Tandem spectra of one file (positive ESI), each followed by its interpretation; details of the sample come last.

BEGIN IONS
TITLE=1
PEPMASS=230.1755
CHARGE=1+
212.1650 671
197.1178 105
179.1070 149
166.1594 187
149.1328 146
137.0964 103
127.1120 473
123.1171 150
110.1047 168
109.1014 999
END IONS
Composition C12H24NO3+; not identified further. (p = 1.00). Elutes at 167 s.
Annotated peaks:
- 109.1014 C8H13+
- 123.1171 C9H15+
- 127.1120 C8H15O+
- 137.0964 C9H13O+ (C3H11NO2 lost)
- 149.1328 C11H17+ (CH7NO3 lost)
- 166.1594 C11H20N+ (CH2O2 + H2O lost)
- 212.1650 C12H22NO2+ (H2O lost)

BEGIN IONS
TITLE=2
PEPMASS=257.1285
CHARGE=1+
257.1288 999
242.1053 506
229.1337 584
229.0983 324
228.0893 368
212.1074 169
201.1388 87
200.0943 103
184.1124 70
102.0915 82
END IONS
Composition C15H17N2O2+; not identified further. (p = 1.00). Elutes at 181 s.
Annotated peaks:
- 102.0915 C5H12NO+
- 184.1124 C13H14N+ (C2H3NO2 lost)
- 200.0943 C12H12N2O+•
- 201.1388 C13H17N2+ (C2O2 lost)
- 212.1074 C14H14NO+ (CH3NO lost)
- 228.0893 C13H12N2O2+•
- 229.0983 C13H13N2O2+ (C2H4 lost)
- 229.1337 C14H17N2O+ (CO lost)
- 242.1053 C14H14N2O2+•
- 257.1288 C15H17N2O2+ precursor

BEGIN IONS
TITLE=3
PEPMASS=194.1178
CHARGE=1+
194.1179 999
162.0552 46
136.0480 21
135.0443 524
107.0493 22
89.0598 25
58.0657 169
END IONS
Composition C11H16NO2+; not identified further. (p = 1.00). Elutes at 185 s.
Structure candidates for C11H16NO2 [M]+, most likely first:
- (4-carboxyphenyl)methyl-trimethylazanium, C[N+](C)(C)Cc1ccc(C(=O)O)cc1, p=0.30
- something else, p=0.70
Annotated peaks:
- 58.0657 C3H8N+
- 107.0493 C7H7O+ (C4H9NO lost)
- 135.0443 C8H7O2+ (C3H9N lost)
- 194.1179 C11H16NO2+ precursor

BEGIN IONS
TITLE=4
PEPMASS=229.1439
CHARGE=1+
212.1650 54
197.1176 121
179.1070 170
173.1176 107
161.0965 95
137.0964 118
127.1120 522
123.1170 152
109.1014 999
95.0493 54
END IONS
C12H21O4+; most likely C12H20O4 as [M+H]+. No structure assigned. (p = 0.99). Elutes at 168 s.
Annotated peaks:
- 95.0493 C6H7O+
- 109.1014 C8H13+
- 123.1170 C9H15+
- 127.1120 C8H15O+
- 137.0964 C9H13O+ (C3H8O3 lost)
- 161.0965 C11H13O+ (CH8O3 lost)
- 173.1176 C9H17O3+ (C3H4O lost)
- 179.1070 C11H15O2+ (CH6O2 lost)
- 197.1176 C11H17O3+ (CH4O lost)

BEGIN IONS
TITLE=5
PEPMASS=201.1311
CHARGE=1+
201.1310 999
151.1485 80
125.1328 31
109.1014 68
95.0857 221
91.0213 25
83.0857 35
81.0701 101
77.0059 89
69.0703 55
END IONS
Composition C11H21OS+; not identified further. (p = 0.99). Elutes at 174 s.
Annotated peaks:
- 69.0703 C5H9+
- 77.0059 C2H5OS+
- 81.0701 C6H9+
- 83.0857 C6H11+
- 91.0213 C3H7OS+
- 95.0857 C7H11+
- 109.1014 C8H13+ (C3H8OS lost)
- 125.1328 C9H17+ (C2H4OS lost)
- 151.1485 C11H19+ (H2OS lost)
- 201.1310 C11H21OS+ precursor

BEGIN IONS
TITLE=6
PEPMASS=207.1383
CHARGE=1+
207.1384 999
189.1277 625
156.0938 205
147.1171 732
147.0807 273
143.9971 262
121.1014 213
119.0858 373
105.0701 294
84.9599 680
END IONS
Composition C13H19O2+; not identified further. (p = 1.00). Elutes at 179 s.
Annotated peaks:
- 105.0701 C8H9+
- 119.0858 C9H11+ (C4H8O2 lost)
- 121.1014 C9H13+ (C4H6O2 lost)
- 147.0807 C10H11O+ (C3H8O lost)
- 147.1171 C11H15+ (C2H4O2 lost)
- 156.0938 C12H12+•
- 189.1277 C13H17O+ (H2O lost)
- 207.1384 C13H19O2+ precursor

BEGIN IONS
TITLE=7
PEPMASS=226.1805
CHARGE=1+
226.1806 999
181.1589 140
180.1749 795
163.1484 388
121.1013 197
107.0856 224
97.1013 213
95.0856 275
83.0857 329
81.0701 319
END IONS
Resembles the [M+H-H2O]+ spectrum of FA 13:1;O2 (m/z 227.1642); the precursor differs by +HN -O. That gives C13H24NO2+. Probably O replaced by NH (such as acid to amide); the site is not known. Treat the relationship as a lead only. Elutes at 181 s.
Annotated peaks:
- 81.0701 C6H9+
- 83.0857 C6H11+
- 95.0856 C7H11+
- 97.1013 C7H13+
- 107.0856 C8H11+
- 121.1013 C9H13+
- 163.1484 C12H19+ (CH5NO2 lost)
- 180.1749 C12H22N+ (CH2O2 lost)
- 181.1589 C12H21O+ (CH3NO lost)
- 226.1806 C13H24NO2+ precursor

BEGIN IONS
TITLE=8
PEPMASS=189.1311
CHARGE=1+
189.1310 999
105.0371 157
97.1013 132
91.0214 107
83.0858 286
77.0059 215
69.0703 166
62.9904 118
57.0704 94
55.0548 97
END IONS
Composition C10H21OS+; not identified further. (p = 1.00). Elutes at 178 s.
Annotated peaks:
- 55.0548 C4H7+
- 57.0704 C4H9+
- 62.9904 CH3OS+
- 69.0703 C5H9+
- 77.0059 C2H5OS+
- 83.0858 C6H11+
- 91.0214 C3H7OS+ (C7H14 lost)
- 97.1013 C7H13+ (C3H8OS lost)
- 105.0371 C4H9OS+ (C6H12 lost)
- 189.1310 C10H21OS+ precursor

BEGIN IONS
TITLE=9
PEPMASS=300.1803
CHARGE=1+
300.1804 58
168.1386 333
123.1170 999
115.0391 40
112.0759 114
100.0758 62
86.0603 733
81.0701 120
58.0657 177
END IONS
Composition C15H26NO5+; not identified further. (p = 1.00). Elutes at 180 s.
Annotated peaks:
- 58.0657 C3H8N+
- 81.0701 C6H9+
- 86.0603 C4H8NO+
- 100.0758 C5H10NO+
- 112.0759 C6H10NO+
- 115.0391 C5H7O3+
- 123.1170 C9H15+
- 168.1386 C10H18NO+
- 300.1804 C15H26NO5+ precursor

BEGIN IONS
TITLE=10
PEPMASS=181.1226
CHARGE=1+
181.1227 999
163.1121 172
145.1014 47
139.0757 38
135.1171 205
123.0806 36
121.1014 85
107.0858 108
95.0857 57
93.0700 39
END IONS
Level 2: Dihydroactinidiolide | C11H16O2 | [M+H]+ | CC1(C)CCCC2(C)OC(=O)C=C12. Elutes at 191 s.
Annotated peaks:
- 93.0700 C7H9+ (C4H8O2 lost)
- 95.0857 C7H11+ (C4H6O2 lost)
- 107.0858 C8H11+ (C3H6O2 lost)
- 121.1014 C9H13+ (C2H4O2 lost)
- 123.0806 C8H11O+ (C3H6O lost)
- 135.1171 C10H15+ (CH2O2 lost)
- 139.0757 C8H11O2+ (C3H6 lost)
- 145.1014 C11H13+ (2 H2O lost)
- 163.1121 C11H15O+ (H2O lost)
- 181.1227 C11H17O2+ precursor

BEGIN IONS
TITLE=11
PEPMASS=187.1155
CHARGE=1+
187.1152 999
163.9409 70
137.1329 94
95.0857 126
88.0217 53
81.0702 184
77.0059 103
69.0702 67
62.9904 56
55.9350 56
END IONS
Composition C10H19OS+; not identified further. (p = 0.99). Elutes at 168 s.
Annotated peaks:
- 62.9904 CH3OS+
- 69.0702 C5H9+
- 77.0059 C2H5OS+
- 81.0702 C6H9+
- 95.0857 C7H11+ (C3H8OS lost)
- 137.1329 C10H17+ (H2OS lost)
- 187.1152 C10H19OS+ precursor

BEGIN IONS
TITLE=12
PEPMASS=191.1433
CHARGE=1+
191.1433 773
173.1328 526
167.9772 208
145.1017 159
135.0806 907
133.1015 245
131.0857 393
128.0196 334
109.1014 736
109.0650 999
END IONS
Composition C13H19O+; not identified further. (p = 1.00). Elutes at 164 s.
Annotated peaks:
- 109.0650 C7H9O+ (C6H10 lost)
- 109.1014 C8H13+ (C5H6O lost)
- 131.0857 C10H11+ (C3H8O lost)
- 133.1015 C10H13+ (C3H6O lost)
- 135.0806 C9H11O+ (C4H8 lost)
- 145.1017 C11H13+ (C2H6O lost)
- 173.1328 C13H17+ (H2O lost)
- 191.1433 C13H19O+ precursor

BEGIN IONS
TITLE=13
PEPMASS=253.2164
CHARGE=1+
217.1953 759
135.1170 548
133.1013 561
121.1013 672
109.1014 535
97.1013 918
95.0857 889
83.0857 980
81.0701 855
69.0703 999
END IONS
Composition C16H29O2+; not identified further. Likely class: Fatty Acyls. (p = 1.00). Elutes at 191 s.
Annotated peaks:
- 69.0703 C5H9+
- 81.0701 C6H9+
- 83.0857 C6H11+
- 95.0857 C7H11+
- 97.1013 C7H13+
- 109.1014 C8H13+
- 121.1013 C9H13+
- 133.1013 C10H13+
- 135.1170 C10H15+
- 217.1953 C16H25+ (2 H2O lost)

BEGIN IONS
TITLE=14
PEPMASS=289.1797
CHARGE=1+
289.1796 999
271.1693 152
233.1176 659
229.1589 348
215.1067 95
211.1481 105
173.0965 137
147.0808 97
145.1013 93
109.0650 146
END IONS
Composition C18H25O3+; not identified further. (p = 0.99). Elutes at 156 s.
Annotated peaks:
- 109.0650 C7H9O+
- 145.1013 C11H13+
- 147.0808 C10H11O+
- 173.0965 C12H13O+
- 211.1481 C16H19+ (C2H6O3 lost)
- 215.1067 C14H15O2+ (C4H10O lost)
- 229.1589 C16H21O+ (C2H4O2 lost)
- 233.1176 C14H17O3+ (C4H8 lost)
- 271.1693 C18H23O2+ (H2O lost)
- 289.1796 C18H25O3+ precursor

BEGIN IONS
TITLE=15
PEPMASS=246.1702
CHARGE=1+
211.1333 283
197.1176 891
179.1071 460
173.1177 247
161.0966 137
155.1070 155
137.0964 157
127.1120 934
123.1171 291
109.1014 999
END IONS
Composition C12H24NO4+; not identified further. Likely class: Keto acids and derivatives. (p = 1.00). Elutes at 168 s.
Annotated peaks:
- 109.1014 C8H13+
- 123.1171 C9H15+
- 127.1120 C8H15O+
- 137.0964 C9H13O+
- 155.1070 C9H15O2+ (C3H9NO2 lost)
- 161.0966 C11H13O+ (CH11NO3 lost)
- 173.1177 C9H17O3+ (C3H7NO lost)
- 179.1071 C11H15O2+ (CH9NO2 lost)
- 197.1176 C11H17O3+ (CH7NO lost)
- 211.1333 C12H19O3+ (H2O + NH3 lost)

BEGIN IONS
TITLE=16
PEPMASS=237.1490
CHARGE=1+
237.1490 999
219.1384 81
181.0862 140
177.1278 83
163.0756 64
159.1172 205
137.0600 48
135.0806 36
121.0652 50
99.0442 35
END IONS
Composition C14H21O3+; not identified further. (p = 1.00). Elutes at 169 s.
Annotated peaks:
- 99.0442 C5H7O2+
- 121.0652 C8H9O+
- 135.0806 C9H11O+
- 137.0600 C8H9O2+
- 159.1172 C12H15+ (C2H6O3 lost)
- 163.0756 C10H11O2+ (C4H10O lost)
- 177.1278 C12H17O+ (C2H4O2 lost)
- 181.0862 C10H13O3+ (C4H8 lost)
- 219.1384 C14H19O2+ (H2O lost)
- 237.1490 C14H21O3+ precursor

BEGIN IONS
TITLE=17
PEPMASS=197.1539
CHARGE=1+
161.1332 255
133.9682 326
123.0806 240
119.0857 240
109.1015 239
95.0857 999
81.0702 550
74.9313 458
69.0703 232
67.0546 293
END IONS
Composition C12H21O2+; not identified further. (p = 1.00). Elutes at 180 s.
Annotated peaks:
- 67.0546 C5H7+
- 69.0703 C5H9+
- 81.0702 C6H9+
- 95.0857 C7H11+
- 109.1015 C8H13+ (C4H8O2 lost)
- 119.0857 C9H11+ (C3H10O2 lost)
- 123.0806 C8H11O+ (C4H10O lost)
- 161.1332 C12H17+ (2 H2O lost)

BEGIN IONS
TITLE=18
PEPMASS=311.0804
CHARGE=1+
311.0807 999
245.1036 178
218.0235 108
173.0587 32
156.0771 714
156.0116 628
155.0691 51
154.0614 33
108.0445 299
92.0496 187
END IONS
Neutral formula C12H14N4O4S ([M+H]+); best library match Sulfadimethoxine, SMILES COc1cc(NS(=O)(=O)c2ccc(N)cc2)nc(OC)n1. The isomer Sulfadoxine (COc1ncnc(NS(=O)(=O)c2ccc(N)cc2)c1OC) fits about as well. Elutes at 158 s.
Annotated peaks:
- 92.0496 C6H6N+
- 108.0445 C6H6NO+
- 154.0614 C6H8N3O2+
- 156.0116 C6H6NO2S+
- 156.0771 C6H10N3O2+
- 218.0235 C6H8N3O4S+ (C6H7N lost)
- 245.1036 C12H13N4O2+ (H2O2S lost)
- 311.0807 C12H15N4O4S+ precursor

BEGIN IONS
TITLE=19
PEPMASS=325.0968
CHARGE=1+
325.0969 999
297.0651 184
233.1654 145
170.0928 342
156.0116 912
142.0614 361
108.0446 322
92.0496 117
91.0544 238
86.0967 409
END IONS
C13H17N4O4S+; most likely C13H16N4O4S as [M+H]+. No structure assigned. (p = 0.97). Elutes at 175 s.
Structure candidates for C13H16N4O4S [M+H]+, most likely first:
- CCOc1nc(NS(=O)(=O)c2ccc(N)cc2)cc(OC)n1 (in silico), p=0.09
- CCOc1cc(NS(=O)(=O)c2ccc(N)cc2)nc(OC)n1 (in silico), p=0.05
- CCOc1cc(OC)nc(NS(=O)(=O)c2ccc(N)cc2)n1 (in silico), p=0.03
- something else, p=0.83
Annotated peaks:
- 86.0967 C5H12N+
- 91.0544 C7H7+
- 92.0496 C6H6N+
- 108.0446 C6H6NO+
- 142.0614 C5H8N3O2+
- 156.0116 C6H6NO2S+
- 170.0928 C7H12N3O2+
- 297.0651 C11H13N4O4S+ (C2H4 lost)
- 325.0969 C13H17N4O4S+ precursor

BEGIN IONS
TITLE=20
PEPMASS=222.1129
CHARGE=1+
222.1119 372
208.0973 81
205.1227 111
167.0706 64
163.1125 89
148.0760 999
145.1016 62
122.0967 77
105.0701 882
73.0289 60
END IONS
C12H16NO3+; most likely C12H15NO3 as [M+H]+. No structure assigned. (p = 0.98). Elutes at 153 s.
Annotated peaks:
- 73.0289 C3H5O2+
- 105.0701 C8H9+
- 122.0967 C8H12N+
- 145.1016 C11H13+ (CH3NO3 lost)
- 148.0760 C9H10NO+ (C3H6O2 lost)
- 163.1125 C11H15O+ (CHNO2 lost)
- 167.0706 C9H11O3+ (C3H5N lost)
- 208.0973 C11H14NO3+ (CH2 lost)
- 222.1119 C12H16NO3+ precursor

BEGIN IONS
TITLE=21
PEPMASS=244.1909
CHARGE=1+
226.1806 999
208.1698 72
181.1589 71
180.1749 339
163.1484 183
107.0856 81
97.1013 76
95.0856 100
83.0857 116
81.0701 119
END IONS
C13H26NO3+; most likely C13H25NO3 as [M+H]+. No structure assigned. (p = 0.99). Elutes at 181 s.
Structure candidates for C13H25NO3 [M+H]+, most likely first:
- 13-amino-13-oxotridecanoic acid, NC(=O)CCCCCCCCCCCC(=O)O (in silico), p=0.21
- something else, p=0.79
Annotated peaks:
- 81.0701 C6H9+
- 83.0857 C6H11+
- 95.0856 C7H11+
- 97.1013 C7H13+
- 107.0856 C8H11+
- 163.1484 C12H19+ (CH7NO3 lost)
- 180.1749 C12H22N+ (CH2O2 + H2O lost)
- 181.1589 C12H21O+ (CH5NO2 lost)
- 208.1698 C13H22NO+ (2 H2O lost)
- 226.1806 C13H24NO2+ (H2O lost)

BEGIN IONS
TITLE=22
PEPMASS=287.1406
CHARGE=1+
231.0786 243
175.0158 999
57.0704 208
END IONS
C14H24O4P+; most likely C14H23O4P as [M+H]+. No structure assigned. (p = 0.99). Elutes at 189 s.
Structure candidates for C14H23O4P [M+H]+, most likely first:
- (2,4-ditert-butylphenyl) dihydrogen phosphate, CC(C)(C)c1ccc(OP(=O)(O)O)c(C(C)(C)C)c1, p=0.30
- (3,5-ditert-butylphenyl) dihydrogen phosphate, CC(C)(C)c1cc(OP(=O)(O)O)cc(C(C)(C)C)c1, p=0.20
- something else, p=0.50
Annotated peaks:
- 57.0704 C4H9+
- 175.0158 C6H8O4P+
- 231.0786 C10H16O4P+ (C4H8 lost)

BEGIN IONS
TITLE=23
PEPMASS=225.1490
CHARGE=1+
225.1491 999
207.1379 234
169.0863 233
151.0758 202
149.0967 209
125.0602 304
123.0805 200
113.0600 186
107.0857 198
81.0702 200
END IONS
C13H21O3+; most likely C13H20O3 as [M+H]+. No structure assigned. (p = 0.93). Elutes at 153 s.
Annotated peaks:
- 81.0702 C6H9+
- 107.0857 C8H11+
- 113.0600 C6H9O2+
- 123.0805 C8H11O+
- 125.0602 C7H9O2+
- 149.0967 C10H13O+ (C3H8O2 lost)
- 151.0758 C9H11O2+ (C4H10O lost)
- 169.0863 C9H13O3+ (C4H8 lost)
- 207.1379 C13H19O2+ (H2O lost)
- 225.1491 C13H21O3+ precursor

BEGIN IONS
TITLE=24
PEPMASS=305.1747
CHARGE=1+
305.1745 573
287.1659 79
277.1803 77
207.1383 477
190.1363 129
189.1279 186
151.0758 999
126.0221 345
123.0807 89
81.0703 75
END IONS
Composition C18H25O4+; not identified further. (p = 0.99). Elutes at 170 s.
Annotated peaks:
- 81.0703 C6H9+
- 123.0807 C8H11O+
- 151.0758 C9H11O2+
- 189.1279 C13H17O+
- 190.1363 C13H18O+•
- 207.1383 C13H19O2+ (C5H6O2 lost)
- 277.1803 C17H25O3+ (CO lost)
- 287.1659 C18H23O3+ (H2O lost)
- 305.1745 C18H25O4+ precursor

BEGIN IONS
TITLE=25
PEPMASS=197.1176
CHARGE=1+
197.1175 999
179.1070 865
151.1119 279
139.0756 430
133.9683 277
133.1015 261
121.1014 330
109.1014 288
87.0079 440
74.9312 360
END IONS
C11H17O3+; most likely C11H16O3 as [M+H]+. No structure assigned. (p = 0.85). Elutes at 154 s.
Structure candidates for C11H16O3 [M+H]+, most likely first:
- Loliolide, CC1(C)CC(O)CC2(C)OC(=O)C=C12, p=0.17
- CC1(C)C=CCC1(C)C(=O)CC(=O)O, p=0.05
- CC12CCC(C(C(=O)O)C1=O)C2(C)C, p=0.04
- 5-methyl-1-oxaspiro[5.5]undecane-2,4-dione, CC1C(=O)CC(=O)OC12CCCCC2, p=0.03
- something else, p=0.71
Annotated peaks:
- 87.0079 C3H3O3+
- 109.1014 C8H13+ (C3H4O3 lost)
- 121.1014 C9H13+ (C2H4O3 lost)
- 133.1015 C10H13+ (CH2O2 + H2O lost)
- 139.0756 C8H11O2+ (C3H6O lost)
- 151.1119 C10H15O+ (CH2O2 lost)
- 179.1070 C11H15O2+ (H2O lost)
- 197.1175 C11H17O3+ precursor

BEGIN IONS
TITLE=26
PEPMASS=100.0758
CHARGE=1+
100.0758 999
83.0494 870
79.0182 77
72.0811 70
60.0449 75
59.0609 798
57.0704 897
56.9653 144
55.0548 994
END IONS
Composition C5H10NO+; not identified further. (p = 1.00). Elutes at 152 s.
Annotated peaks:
- 55.0548 C4H7+ (CH3NO lost)
- 57.0704 C4H9+ (HNCO lost)
- 60.0449 C2H6NO+ (C3H4 lost)
- 72.0811 C4H10N+ (CO lost)
- 83.0494 C5H7O+ (NH3 lost)
- 100.0758 C5H10NO+ precursor

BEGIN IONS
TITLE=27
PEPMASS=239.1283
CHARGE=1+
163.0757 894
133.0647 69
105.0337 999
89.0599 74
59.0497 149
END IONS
C13H19O4+; most likely C13H18O4 as [M+H]+. No structure assigned. (p = 0.97). Elutes at 183 s.
Structure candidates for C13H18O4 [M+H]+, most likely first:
- 2-[2-(2-methoxyethoxy)ethoxy]-1-phenylethanone, COCCOCCOCC(=O)c1ccccc1, p=0.14
- 1-(2-hydroxypropoxy)propan-2-yl benzoate, CC(O)COCC(C)OC(=O)c1ccccc1, p=0.09
- something else, p=0.77
Annotated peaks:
- 59.0497 C3H7O+
- 89.0599 C4H9O2+
- 105.0337 C7H5O+
- 133.0647 C9H9O+
- 163.0757 C10H11O2+ (C3H8O2 lost)

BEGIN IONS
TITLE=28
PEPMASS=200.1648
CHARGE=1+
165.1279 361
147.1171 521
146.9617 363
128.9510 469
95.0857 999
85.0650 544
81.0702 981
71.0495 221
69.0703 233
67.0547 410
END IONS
Composition C11H22NO2+; not identified further. (p = 0.96). Elutes at 161 s.
Annotated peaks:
- 67.0547 C5H7+
- 69.0703 C5H9+
- 71.0495 C4H7O+
- 81.0702 C6H9+
- 85.0650 C5H9O+
- 95.0857 C7H11+
- 147.1171 C11H15+ (2 H2O + NH3 lost)
- 165.1279 C11H17O+ (H2O + NH3 lost)

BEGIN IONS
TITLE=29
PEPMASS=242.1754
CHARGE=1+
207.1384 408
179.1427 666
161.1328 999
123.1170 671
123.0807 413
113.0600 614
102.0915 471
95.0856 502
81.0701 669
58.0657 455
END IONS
Composition C13H24NO3+; not identified further. (p = 1.00). Elutes at 163 s.
Annotated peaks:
- 81.0701 C6H9+
- 95.0856 C7H11+
- 113.0600 C6H9O2+
- 123.0807 C8H11O+
- 123.1170 C9H15+
- 161.1328 C12H17+ (CH7NO3 lost)
- 179.1427 C12H19O+ (CH5NO2 lost)
- 207.1384 C13H19O2+ (H2O + NH3 lost)

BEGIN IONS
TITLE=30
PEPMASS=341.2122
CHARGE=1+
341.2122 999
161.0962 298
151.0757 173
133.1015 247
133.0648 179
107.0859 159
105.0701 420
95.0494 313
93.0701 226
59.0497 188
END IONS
Composition C22H29O3+; not identified further. (p = 1.00). Elutes at 167 s.
Annotated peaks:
- 59.0497 C3H7O+
- 93.0701 C7H9+
- 95.0494 C6H7O+
- 105.0701 C8H9+
- 107.0859 C8H11+
- 133.0648 C9H9O+
- 133.1015 C10H13+
- 151.0757 C9H11O2+
- 161.0962 C11H13O+
- 341.2122 C22H29O3+ precursor

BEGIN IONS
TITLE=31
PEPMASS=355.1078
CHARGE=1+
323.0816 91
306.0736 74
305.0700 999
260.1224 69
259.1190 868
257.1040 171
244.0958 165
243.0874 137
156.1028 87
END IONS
C14H19N4O5S+; most likely C14H18N4O5S as [M+H]+. No structure assigned. (p = 0.95). Elutes at 177 s.
Annotated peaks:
- 156.1028 C8H14NO2+
- 243.0874 C12H11N4O2+
- 244.0958 C12H12N4O2+•
- 257.1040 C13H13N4O2+ (CH6O3S lost)
- 259.1190 C13H15N4O2+ (CH4O3S lost)
- 305.0700 C13H13N4O3S+ (CH6O2 lost)
- 323.0816 C13H15N4O4S+ (CH4O lost)

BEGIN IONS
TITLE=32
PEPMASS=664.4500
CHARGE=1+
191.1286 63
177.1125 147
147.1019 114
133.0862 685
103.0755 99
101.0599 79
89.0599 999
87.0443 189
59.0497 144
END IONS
C30H66NO14+; most likely C30H62O14 as [M+NH4]+. No structure assigned. Likely class: Organooxygen compounds. (p = 0.97). Elutes at 159 s.
Annotated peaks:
- 59.0497 C3H7O+
- 87.0443 C4H7O2+
- 89.0599 C4H9O2+
- 101.0599 C5H9O2+
- 103.0755 C5H11O2+
- 133.0862 C6H13O3+
- 147.1019 C7H15O3+
- 177.1125 C8H17O4+
- 191.1286 C9H19O4+

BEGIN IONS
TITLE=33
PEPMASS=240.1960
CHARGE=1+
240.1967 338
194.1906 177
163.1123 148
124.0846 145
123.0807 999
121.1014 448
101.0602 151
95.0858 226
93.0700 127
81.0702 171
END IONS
Composition C14H26NO2+; not identified further. (p = 0.98). Elutes at 174 s.
Annotated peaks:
- 81.0702 C6H9+
- 93.0700 C7H9+
- 95.0858 C7H11+
- 101.0602 C5H9O2+
- 121.1014 C9H13+
- 123.0807 C8H11O+
- 163.1123 C11H15O+ (C3H11NO lost)
- 194.1906 C13H24N+ (CH2O2 lost)
- 240.1967 C14H26NO2+ precursor

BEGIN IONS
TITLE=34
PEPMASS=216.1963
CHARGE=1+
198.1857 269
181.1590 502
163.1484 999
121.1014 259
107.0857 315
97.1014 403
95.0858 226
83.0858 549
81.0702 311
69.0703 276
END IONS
Composition C12H26NO2+; not identified further. Likely class: Fatty Acyls. (p = 1.00). Elutes at 171 s.
Annotated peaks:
- 69.0703 C5H9+
- 81.0702 C6H9+
- 83.0858 C6H11+
- 95.0858 C7H11+
- 97.1014 C7H13+
- 107.0857 C8H11+
- 121.1014 C9H13+ (C3H13NO2 lost)
- 163.1484 C12H19+ (2 H2O + NH3 lost)
- 181.1590 C12H21O+ (H2O + NH3 lost)
- 198.1857 C12H24NO+ (H2O lost)

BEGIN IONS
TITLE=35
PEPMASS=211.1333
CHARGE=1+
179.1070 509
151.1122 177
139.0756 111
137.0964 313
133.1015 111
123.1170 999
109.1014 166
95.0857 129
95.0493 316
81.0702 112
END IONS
Composition C12H19O3+; not identified further. (p = 1.00). Elutes at 168 s.
Annotated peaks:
- 81.0702 C6H9+
- 95.0493 C6H7O+
- 95.0857 C7H11+
- 109.1014 C8H13+
- 123.1170 C9H15+ (C3H4O3 lost)
- 133.1015 C10H13+ (C2H6O3 lost)
- 137.0964 C9H13O+ (C3H6O2 lost)
- 139.0756 C8H11O2+ (C4H8O lost)
- 151.1122 C10H15O+ (C2H4O2 lost)
- 179.1070 C11H15O2+ (CH4O lost)

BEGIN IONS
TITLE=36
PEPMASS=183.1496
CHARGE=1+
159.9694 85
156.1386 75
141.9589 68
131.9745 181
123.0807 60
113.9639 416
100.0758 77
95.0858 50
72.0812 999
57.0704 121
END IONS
C10H19N2O+; most likely C10H18N2O as [M+H]+. No structure assigned. (p = 0.95). Elutes at 163 s.
Annotated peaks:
- 57.0704 C4H9+
- 72.0812 C4H10N+
- 95.0858 C7H11+ (C3H8N2O lost)
- 100.0758 C5H10NO+ (C5H9N lost)
- 123.0807 C8H11O+ (C2H8N2 lost)
- 156.1386 C9H18NO+ (HCN lost)

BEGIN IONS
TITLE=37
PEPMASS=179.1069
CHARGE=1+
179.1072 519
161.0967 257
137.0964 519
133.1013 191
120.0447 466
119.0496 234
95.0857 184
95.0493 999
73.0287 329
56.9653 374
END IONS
Composition C11H15O2+; not identified further. (p = 1.00) Co-elutes with scan 35, which gives this ion as a fragment: possibly formed in the source. Elutes at 169 s.
Annotated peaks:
- 73.0287 C3H5O2+
- 95.0493 C6H7O+ (C5H8O lost)
- 95.0857 C7H11+ (C4H4O2 lost)
- 119.0496 C8H7O+ (C3H8O lost)
- 133.1013 C10H13+ (CH2O2 lost)
- 137.0964 C9H13O+ (C2H2O lost)
- 161.0967 C11H13O+ (H2O lost)
- 179.1072 C11H15O2+ precursor

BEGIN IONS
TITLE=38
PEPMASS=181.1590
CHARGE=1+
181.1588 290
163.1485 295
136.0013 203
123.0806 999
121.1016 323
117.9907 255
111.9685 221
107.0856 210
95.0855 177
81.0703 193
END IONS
Composition C12H21O+; not identified further. (p = 1.00). Elutes at 171 s.
Annotated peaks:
- 81.0703 C6H9+
- 95.0855 C7H11+ (C5H10O lost)
- 107.0856 C8H11+ (C4H10O lost)
- 121.1016 C9H13+ (C3H8O lost)
- 123.0806 C8H11O+ (C4H10 lost)
- 163.1485 C12H19+ (H2O lost)
- 181.1588 C12H21O+ precursor

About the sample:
Source given for the study: environmental samples
Mass spectrometer: Q Exactive
Preparation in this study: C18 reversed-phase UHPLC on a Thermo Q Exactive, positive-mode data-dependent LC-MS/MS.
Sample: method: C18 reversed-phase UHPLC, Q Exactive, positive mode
Title: EMP 500 Metabolomics
MassIVE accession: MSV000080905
